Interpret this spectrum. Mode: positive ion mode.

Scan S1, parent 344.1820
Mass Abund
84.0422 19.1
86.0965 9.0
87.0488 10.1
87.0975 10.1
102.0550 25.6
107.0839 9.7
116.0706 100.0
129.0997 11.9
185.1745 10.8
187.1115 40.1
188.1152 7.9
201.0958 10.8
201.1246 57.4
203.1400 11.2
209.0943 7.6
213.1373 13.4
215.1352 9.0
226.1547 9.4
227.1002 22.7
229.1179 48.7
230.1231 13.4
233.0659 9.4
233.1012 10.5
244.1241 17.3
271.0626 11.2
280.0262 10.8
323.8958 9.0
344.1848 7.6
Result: C15H26N3O6+; most likely C15H25N3O6 as [M+H]+. No structure assigned. (p = 0.94). Elutes at 0.6 min.
Peak assignments: 233.1012 = C10H17O6+; 229.1179 = C10H17N2O4+; 227.1002 = C10H15N2O4+; 226.1547 = C11H20N3O2+; 213.1373 = C14H17N2+; 203.1400 = C9H19N2O3+; 201.1246 = C12H15N3+•; 187.1115 = C13H15O+; 116.0706 = C5H10NO2+; 102.0550 = C4H8NO2+; 86.0965 = C5H12N+
Ranked candidates for C15H25N3O6 [M+H]+: Glu-Val-Pro, CC(C)C(NC(=O)C(N)CCC(=O)O)C(=O)N1CCCC1C(=O)O 36%; Val-Glu-Pro, CC(C)C(N)C(=O)NC(CCC(=O)O)C(=O)N1CCCC1C(=O)O 3%; not listed 61%

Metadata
Study organism: Homo sapiens
Instrument: maXis
Extract: SPE, 100% methanol elution
Method: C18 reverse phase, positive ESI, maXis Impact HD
Medium: brain heart infusion broth
Setting: aerobic
Material: culture supernatant
Strain: Staphylococcus epidermidis NIH04008
Project: HMP cultures full set
MassIVE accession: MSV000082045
